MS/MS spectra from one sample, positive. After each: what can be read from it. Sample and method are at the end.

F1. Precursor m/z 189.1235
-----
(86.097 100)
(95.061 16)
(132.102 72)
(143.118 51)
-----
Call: Ion C8H17N2O3+, likely [M+H]+ of C8H16N2O3; structure open. (p = 0.97). Retention time: 34 s.
Chance of each structure for C8H16N2O3 [M+H]+: Gly-Ile, CCC(C)C(NC(=O)CN)C(=O)O, p=0.15 | Gly-Leu, CC(C)CC(NC(=O)CN)C(=O)O, p=0.12 | none of these, p=0.73
Peak assignments: 143.118 C7H15N2O+ (CH2O2 lost) | 132.102 C6H14NO2+ (C2H3NO lost) | 95.061 C5H7N2+ (C3H10O3 lost) | 86.097 C5H12N+

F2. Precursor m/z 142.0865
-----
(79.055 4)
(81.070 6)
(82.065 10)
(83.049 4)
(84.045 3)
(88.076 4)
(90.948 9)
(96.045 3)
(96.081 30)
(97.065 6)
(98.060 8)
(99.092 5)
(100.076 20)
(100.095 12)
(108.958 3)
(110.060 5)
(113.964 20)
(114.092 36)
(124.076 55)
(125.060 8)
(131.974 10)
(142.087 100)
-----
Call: Ion formula C7H12NO2+; adduct and structure open. (p = 0.98). Retention time: 35 s.
Peak assignments: 142.087 precursor | 125.060 C7H9O2+ (NH3 lost) | 124.076 C7H10NO+ (H2O lost) | 114.092 C6H12NO+ (CO lost) | 110.060 C6H8NO+ (CH4O lost) | 100.076 C5H10NO+ (C2H2O lost) | 98.060 C5H8NO+ (C2H4O lost) | 97.065 C6H9O+ (CH3NO lost) | 96.081 C6H10N+ (CH2O2 lost) | 96.045 C5H6NO+ (C2H6O lost) | 88.076 C4H10NO+ (C3H2O lost) | 84.045 C4H6NO+ (C3H6O lost) | 83.049 C5H7O+ (C2H5NO lost) | 82.065 C5H8N+ (C2H4O2 lost) | 81.070 C6H9+ (CH3NO2 lost) | 79.055 C6H7+ (CH5NO2 lost)

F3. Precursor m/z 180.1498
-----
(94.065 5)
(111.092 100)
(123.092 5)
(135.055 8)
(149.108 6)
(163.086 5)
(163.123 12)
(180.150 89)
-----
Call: Ion formula C10H18N3+; adduct and structure open. (p = 0.99). Retention time: 36 s.
Peak assignments: 180.150 precursor | 163.123 C10H15N2+ (NH3 lost) | 149.108 C9H13N2+ (CH5N lost) | 123.092 C7H11N2+ (C3H7N lost) | 111.092 C6H11N2+ (C4H7N lost) | 94.065 C6H8N+ (C4H10N2 lost)

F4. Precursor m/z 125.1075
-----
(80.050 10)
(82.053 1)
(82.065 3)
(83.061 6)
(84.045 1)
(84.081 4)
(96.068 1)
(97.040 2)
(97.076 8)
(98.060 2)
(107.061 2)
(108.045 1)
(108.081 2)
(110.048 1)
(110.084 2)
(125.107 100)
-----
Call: Ion formula C7H13N2+; adduct and structure open. (p = 1.00). Retention time: 36 s.
Peak assignments: 125.107 precursor | 108.081 C7H10N+ (NH3 lost) | 97.076 C5H9N2+ (C2H4 lost) | 84.081 C5H10N+ (C2H3N lost) | 83.061 C4H7N2+ (C3H6 lost) | 82.065 C5H8N+ (C2H5N lost) | 80.050 C5H6N+ (C2H7N lost)

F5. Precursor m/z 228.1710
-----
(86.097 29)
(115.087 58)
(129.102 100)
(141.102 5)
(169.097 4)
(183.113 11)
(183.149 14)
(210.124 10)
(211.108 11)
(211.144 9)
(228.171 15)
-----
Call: Ion C11H22N3O2+, likely [M+H]+ of C11H21N3O2; structure open. (p = 0.81). Retention time: 38 s.
Peak assignments: 228.171 precursor | 211.144 C11H19N2O2+ (NH3 lost) | 183.149 C10H19N2O+ (CH3NO lost) | 183.113 C9H15N2O2+ (C2H7N lost) | 169.097 C8H13N2O2+ (C3H9N lost) | 141.102 C7H13N2O+ (C4H9NO lost) | 129.102 C6H13N2O+ (C5H9NO lost) | 115.087 C5H11N2O+ | 86.097 C5H12N+

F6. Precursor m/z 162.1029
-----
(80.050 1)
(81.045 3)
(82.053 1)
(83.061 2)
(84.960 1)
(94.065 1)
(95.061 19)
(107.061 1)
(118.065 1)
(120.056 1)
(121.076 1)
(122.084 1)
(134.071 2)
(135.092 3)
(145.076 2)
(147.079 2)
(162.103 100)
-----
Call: Ion formula C9H12N3+; adduct and structure open. (p = 0.99). Retention time: 39 s.
Peak assignments: 162.103 precursor | 145.076 C9H9N2+ (NH3 lost) | 135.092 C8H11N2+ (HCN lost) | 134.071 C7H8N3+ (C2H4 lost) | 121.076 C7H9N2+ (C2H3N lost) | 120.056 C6H6N3+ (C3H6 lost) | 118.065 C8H8N+ (CH4N2 lost) | 107.061 C6H7N2+ (C3H5N lost) | 95.061 C5H7N2+ (C4H5N lost) | 94.065 C6H8N+ (C3H4N2 lost) | 83.061 C4H7N2+ (C5H5N lost) | 81.045 C4H5N2+ (C5H7N lost) | 80.050 C5H6N+ (C4H6N2 lost)

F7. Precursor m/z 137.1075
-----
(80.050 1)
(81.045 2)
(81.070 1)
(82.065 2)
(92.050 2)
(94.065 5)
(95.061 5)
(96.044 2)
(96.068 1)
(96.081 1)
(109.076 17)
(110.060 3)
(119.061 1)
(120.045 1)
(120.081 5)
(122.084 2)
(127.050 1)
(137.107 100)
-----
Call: Ion formula C8H13N2+; adduct and structure open. (p = 1.00). Retention time: 40 s.
Peak assignments: 137.107 precursor | 122.084 C7H10N2+• | 120.081 C8H10N+ (NH3 lost) | 109.076 C6H9N2+ (C2H4 lost) | 96.081 C6H10N+ (C2H3N lost) | 95.061 C5H7N2+ (C3H6 lost) | 94.065 C6H8N+ (C2H5N lost) | 92.050 C6H6N+ (C2H7N lost) | 82.065 C5H8N+ (C3H5N lost) | 81.070 C6H9+ (C2H4N2 lost) | 81.045 C4H5N2+ (C4H8 lost) | 80.050 C5H6N+ (C3H7N lost)

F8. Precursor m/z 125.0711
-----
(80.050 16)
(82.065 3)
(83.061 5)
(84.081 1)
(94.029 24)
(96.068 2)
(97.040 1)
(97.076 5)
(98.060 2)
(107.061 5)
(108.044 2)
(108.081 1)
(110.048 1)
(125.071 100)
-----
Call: Ion C6H9N2O+, likely [M+H]+ of C6H8N2O; structure open. (p = 0.94). Retention time: 41 s.
Peak assignments: 125.071 precursor | 108.044 C6H6NO+ (NH3 lost) | 107.061 C6H7N2+ (H2O lost) | 98.060 C5H8NO+ (HCN lost) | 97.076 C5H9N2+ (CO lost) | 97.040 C4H5N2O+ (C2H4 lost) | 94.029 C5H4NO+ (CH5N lost) | 83.061 C4H7N2+ (C2H2O lost) | 82.065 C5H8N+ (HNCO lost) | 80.050 C5H6N+ (CH3NO lost)

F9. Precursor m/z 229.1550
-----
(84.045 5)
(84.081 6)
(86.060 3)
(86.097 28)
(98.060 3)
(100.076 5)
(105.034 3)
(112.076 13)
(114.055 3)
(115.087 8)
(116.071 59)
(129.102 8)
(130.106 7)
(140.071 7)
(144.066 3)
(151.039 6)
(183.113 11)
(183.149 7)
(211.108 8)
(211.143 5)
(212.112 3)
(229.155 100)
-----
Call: Ion C11H21N2O3+, likely [M+H]+ of C11H20N2O3; structure open. Likely class: Carboxylic acids and derivatives. (p = 0.95). Retention time: 41 s.
Chance of each structure for C11H20N2O3 [M+H]+: Leucylproline, CC(C)CC(N)C(=O)N1CCCC1C(=O)O, p=0.05 | Pro-ile, CCC(C)C(NC(=O)C1CCCN1)C(=O)O, p=0.04 | H-Ile-Pro-OH, CCC(C)C(N)C(=O)N1CCCC1C(=O)O, p=0.04 | none of these, p=0.87
Peak assignments: 229.155 precursor | 183.149 C10H19N2O+ (CH2O2 lost) | 183.113 C9H15N2O2+ (C2H6O lost) | 144.066 C6H10NO3+ (C5H11N lost) | 140.071 C7H10NO2+ (C4H11NO lost) | 129.102 C6H13N2O+ | 116.071 C5H10NO2+ | 115.087 C5H11N2O+ | 114.055 C5H8NO2+ | 112.076 C6H10NO+ | 105.034 C7H5O+ | 100.076 C5H10NO+ | 98.060 C5H8NO+ | 86.097 C5H12N+ | 86.060 C4H8NO+ | 84.081 C5H10N+ | 84.045 C4H6NO+

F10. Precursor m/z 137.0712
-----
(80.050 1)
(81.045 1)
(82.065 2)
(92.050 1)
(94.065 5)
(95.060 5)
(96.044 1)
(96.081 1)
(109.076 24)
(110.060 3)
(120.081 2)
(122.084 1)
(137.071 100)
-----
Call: Ion formula C7H9N2O+; adduct and structure open. (p = 1.00). Retention time: 43 s.
Peak assignments: 137.071 precursor | 110.060 C6H8NO+ (HCN lost) | 109.076 C6H9N2+ (CO lost) | 96.044 C5H6NO+ (C2H3N lost) | 95.060 C5H7N2+ (C2H2O lost) | 94.065 C6H8N+ (HNCO lost) | 92.050 C6H6N+ (CH3NO lost) | 82.065 C5H8N+ (C2HNO lost) | 81.045 C4H5N2+ (C3H4O lost) | 80.050 C5H6N+ (C2H3NO lost)

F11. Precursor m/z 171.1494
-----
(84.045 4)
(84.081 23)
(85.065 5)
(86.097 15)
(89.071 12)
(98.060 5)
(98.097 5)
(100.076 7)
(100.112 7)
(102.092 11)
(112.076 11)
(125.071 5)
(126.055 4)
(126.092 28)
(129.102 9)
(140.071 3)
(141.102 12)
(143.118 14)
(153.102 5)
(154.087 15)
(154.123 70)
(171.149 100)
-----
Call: Ion C9H19N2O+, likely [M+H]+ of C9H18N2O; structure open. Likely class: Carboximidic acids and derivatives. (p = 0.97). Retention time: 45 s.
Chance of each structure for C9H18N2O [M+H]+: N-(4-aminobutyl)-3-methylbut-2-enamide, CC(C)=CC(=O)NCCCCN, p=0.09 | N-(5-aminopentyl)but-2-enamide, CC=CC(=O)NCCCCCN (in silico), p=0.07 | N-(5-aminopentyl)cyclopropanecarboxamide, NCCCCCNC(=O)C1CC1, p=0.04 | N-(4-aminobutyl)cyclobutanecarboxamide, NCCCCNC(=O)C1CCC1, p=0.03 | none of these, p=0.77
Peak assignments: 171.149 precursor | 154.123 C9H16NO+ (NH3 lost) | 143.118 C7H15N2O+ (C2H4 lost) | 141.102 C7H13N2O+ (C2H6 lost) | 129.102 C6H13N2O+ (C3H6 lost) | 126.092 C7H12NO+ (C2H7N lost) | 112.076 C6H10NO+ (C3H9N lost) | 102.092 C5H12NO+ (C4H7N lost) | 100.112 C6H14N+ (C3H5NO lost) | 100.076 C5H10NO+ (C4H9N lost) | 98.097 C6H12N+ (C3H7NO lost) | 98.060 C5H8NO+ (C4H11N lost) | 89.071 C3H9N2O+ (C6H10 lost) | 86.097 C5H12N+ (C4H7NO lost) | 85.065 C5H9O+ (C4H10N2 lost) | 84.081 C5H10N+ (C4H9NO lost) | 84.045 C4H6NO+ (C5H13N lost)

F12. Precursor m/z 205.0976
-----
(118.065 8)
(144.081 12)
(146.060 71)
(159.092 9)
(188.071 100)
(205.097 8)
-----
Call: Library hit: Tryptophan; C11H12N2O2; [M+H]+; [nH]1cc(CC(N)C(=O)O)c2ccccc12. Ambiguous: O=C(O)CNCc1c[nH]c2ccccc12 fits too. Retention time: 46 s.
Peak assignments: 205.097 precursor | 188.071 C11H10NO2+ (NH3 lost) | 159.092 C10H11N2+ (CH2O2 lost) | 146.060 C9H8NO+ (C2H5NO lost) | 144.081 C10H10N+ (CH3NO2 lost) | 118.065 C8H8N+ (C3H5NO2 lost)

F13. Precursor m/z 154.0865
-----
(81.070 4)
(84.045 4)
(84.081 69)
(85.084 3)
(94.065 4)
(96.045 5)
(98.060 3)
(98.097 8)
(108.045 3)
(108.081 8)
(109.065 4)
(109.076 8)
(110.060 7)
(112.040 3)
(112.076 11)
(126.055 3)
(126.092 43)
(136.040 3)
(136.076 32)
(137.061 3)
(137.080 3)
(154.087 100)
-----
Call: Ion formula C8H12NO2+; adduct and structure open. (p = 0.98). Retention time: 47 s.
Peak assignments: 154.087 precursor | 136.076 C8H10NO+ (H2O lost) | 126.092 C7H12NO+ (CO lost) | 126.055 C6H8NO2+ (C2H4 lost) | 112.076 C6H10NO+ (C2H2O lost) | 112.040 C5H6NO2+ (C3H6 lost) | 110.060 C6H8NO+ (C2H4O lost) | 109.065 C7H9O+ (CH3NO lost) | 108.081 C7H10N+ (CH2O2 lost) | 108.045 C6H6NO+ (C2H6O lost) | 98.097 C6H12N+ (C2O2 lost) | 98.060 C5H8NO+ (C3H4O lost) | 96.045 C5H6NO+ (C3H6O lost) | 94.065 C6H8N+ (C2H4O2 lost) | 84.081 C5H10N+ (C3H2O2 lost) | 84.045 C4H6NO+ (C4H6O lost) | 81.070 C6H9+ (C2H3NO2 lost)

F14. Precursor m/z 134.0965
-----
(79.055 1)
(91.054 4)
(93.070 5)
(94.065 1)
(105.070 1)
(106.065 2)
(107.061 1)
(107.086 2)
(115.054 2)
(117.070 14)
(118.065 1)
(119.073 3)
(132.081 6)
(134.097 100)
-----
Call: Ion formula C9H12N+; adduct and structure open. (p = 1.00). Retention time: 48 s.
Peak assignments: 134.097 precursor | 118.065 C8H8N+ (CH4 lost) | 117.070 C9H9+ (NH3 lost) | 107.086 C8H11+ (HCN lost) | 106.065 C7H8N+ (C2H4 lost) | 105.070 C8H9+ (CH3N lost) | 94.065 C6H8N+ (C3H4 lost) | 93.070 C7H9+ (C2H3N lost) | 91.054 C7H7+ (C2H5N lost) | 79.055 C6H7+ (C3H5N lost)

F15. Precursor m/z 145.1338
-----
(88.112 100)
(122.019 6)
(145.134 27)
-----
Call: Ion C7H17N2O+, likely [M+H]+ of C7H16N2O; structure open. Likely class: Carboxylic acids and derivatives. (p = 0.98). Retention time: 49 s.
Chance of each structure for C7H16N2O [M+H]+: 2-amino-N-(3-methylbutyl)acetamide, CC(C)CCNC(=O)CN (in silico), p=0.04 | 2-amino-N-(2-methylbutyl)acetamide, CCC(C)CNC(=O)CN (in silico), p=0.04 | 2-amino-N-pentylacetamide, CCCCCNC(=O)CN (in silico), p=0.03 | none of these, p=0.89
Peak assignments: 145.134 precursor | 88.112 C5H14N+ (C2H3NO lost)

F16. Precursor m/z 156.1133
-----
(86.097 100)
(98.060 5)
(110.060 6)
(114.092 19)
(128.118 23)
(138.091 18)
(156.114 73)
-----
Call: Ion C7H14N3O+, likely [M+H]+ of C7H13N3O; structure open. (p = 0.96). Retention time: 53 s.
Chance of each structure for C7H13N3O [M+H]+: 2-amino-4-(2-methylpropyl)-1,4-dihydroimidazol-5-one, CC(C)CC1N=C(N)NC1=O, p=0.23 | 2-amino-4-butyl-1,4-dihydroimidazol-5-one, CCCCC1N=C(N)NC1=O, p=0.08 | 4-imino-5-(2-methylpropyl)imidazolidin-2-one, CC(C)CC1NC(=O)NC1=N, p=0.04 | none of these, p=0.65
Peak assignments: 156.114 precursor | 128.118 C6H14N3+ (CO lost) | 114.092 C6H12NO+ (CH2N2 lost) | 110.060 C6H8NO+ (CH6N2 lost) | 98.060 C5H8NO+ (C2H6N2 lost) | 86.097 C5H12N+ (C2H2N2O lost)

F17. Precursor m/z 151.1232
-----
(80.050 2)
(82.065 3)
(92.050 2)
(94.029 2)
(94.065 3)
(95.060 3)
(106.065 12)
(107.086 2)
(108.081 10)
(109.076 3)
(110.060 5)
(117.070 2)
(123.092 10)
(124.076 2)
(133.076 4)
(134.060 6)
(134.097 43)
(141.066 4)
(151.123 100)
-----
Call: Ion formula C9H15N2+; adduct and structure open. (p = 1.00). Retention time: 56 s.
Peak assignments: 151.123 precursor | 134.097 C9H12N+ (NH3 lost) | 123.092 C7H11N2+ (C2H4 lost) | 109.076 C6H9N2+ (C3H6 lost) | 108.081 C7H10N+ (C2H5N lost) | 107.086 C8H11+ (CH4N2 lost) | 106.065 C7H8N+ (C2H7N lost) | 95.060 C5H7N2+ (C4H8 lost) | 94.065 C6H8N+ (C3H7N lost) | 92.050 C6H6N+ (C3H9N lost) | 82.065 C5H8N+ (C4H7N lost) | 80.050 C5H6N+ (C4H9N lost)

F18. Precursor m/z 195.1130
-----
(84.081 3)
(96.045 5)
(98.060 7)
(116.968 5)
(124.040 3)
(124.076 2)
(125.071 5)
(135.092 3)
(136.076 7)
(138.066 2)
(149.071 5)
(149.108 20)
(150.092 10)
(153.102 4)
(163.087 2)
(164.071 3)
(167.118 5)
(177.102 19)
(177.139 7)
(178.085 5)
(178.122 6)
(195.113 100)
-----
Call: Ion formula C10H15N2O2+; adduct and structure open. (p = 0.98). Retention time: 56 s.
Peak assignments: 195.113 precursor | 177.102 C10H13N2O+ (H2O lost) | 167.118 C9H15N2O+ (CO lost) | 164.071 C9H10NO2+ (CH5N lost) | 163.087 C9H11N2O+ (CH4O lost) | 153.102 C8H13N2O+ (C2H2O lost) | 150.092 C9H12NO+ (CH3NO lost) | 149.108 C9H13N2+ (CH2O2 lost) | 149.071 C8H9N2O+ (C2H6O lost) | 136.076 C8H10NO+ (C2H5NO lost) | 135.092 C8H11N2+ (C2H4O2 lost) | 125.071 C6H9N2O+ (C4H6O lost) | 124.076 C7H10NO+ (C3H5NO lost) | 124.040 C6H6NO2+ (C4H9N lost) | 98.060 C5H8NO+ (C5H7NO lost) | 96.045 C5H6NO+ (C5H9NO lost) | 84.081 C5H10N+

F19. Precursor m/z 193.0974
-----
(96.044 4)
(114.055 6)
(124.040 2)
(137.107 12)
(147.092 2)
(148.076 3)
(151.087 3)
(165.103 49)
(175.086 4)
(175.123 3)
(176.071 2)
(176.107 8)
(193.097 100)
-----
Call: Ion formula C10H13N2O2+; adduct and structure open. (p = 0.98). Retention time: 56 s.
Peak assignments: 193.097 precursor | 176.071 C10H10NO2+ (NH3 lost) | 175.086 C10H11N2O+ (H2O lost) | 165.103 C9H13N2O+ (CO lost) | 151.087 C8H11N2O+ (C2H2O lost) | 148.076 C9H10NO+ (CH3NO lost) | 147.092 C9H11N2+ (CH2O2 lost) | 137.107 C8H13N2+ (C2O2 lost) | 124.040 C6H6NO2+ (C4H7N lost) | 114.055 C5H8NO2+ (C5H5N lost) | 96.044 C5H6NO+ (C5H7NO lost)

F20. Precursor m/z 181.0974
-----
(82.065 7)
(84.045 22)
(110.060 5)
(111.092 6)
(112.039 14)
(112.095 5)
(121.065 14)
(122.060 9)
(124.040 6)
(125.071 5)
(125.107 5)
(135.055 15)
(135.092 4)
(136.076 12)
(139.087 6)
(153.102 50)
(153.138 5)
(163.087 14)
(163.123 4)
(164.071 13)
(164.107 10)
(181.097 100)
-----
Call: Ion formula C9H13N2O2+; adduct and structure open. (p = 0.94). Retention time: 57 s.
Peak assignments: 181.097 precursor | 164.071 C9H10NO2+ (NH3 lost) | 163.087 C9H11N2O+ (H2O lost) | 153.102 C8H13N2O+ (CO lost) | 139.087 C7H11N2O+ (C2H2O lost) | 136.076 C8H10NO+ (CH3NO lost) | 135.092 C8H11N2+ (CH2O2 lost) | 135.055 C7H7N2O+ (C2H6O lost) | 125.107 C7H13N2+ (C2O2 lost) | 125.071 C6H9N2O+ (C3H4O lost) | 124.040 C6H6NO2+ (C3H7N lost) | 122.060 C7H8NO+ (C2H5NO lost) | 121.065 C8H9O+ (CH4N2O lost) | 112.039 C5H6NO2+ (C4H7N lost) | 111.092 C6H11N2+ (C3H2O2 lost) | 110.060 C6H8NO+ (C3H5NO lost) | 84.045 C4H6NO+ (C5H7NO lost) | 82.065 C5H8N+ (C4H5NO2 lost)

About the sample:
Source: Homo sapiens
Mass spectrometer: Q Exactive
Preparation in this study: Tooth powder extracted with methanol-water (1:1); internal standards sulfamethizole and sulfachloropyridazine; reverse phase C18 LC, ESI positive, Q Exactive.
Sample metadata: material: tooth powder; clinical group: no disease reported; method: C18 reverse phase, ESI positive, Q Exactive; extract: methanol-water (1:1)
Title: phase2 1000 teeth
Keywords: Teeth, Stains
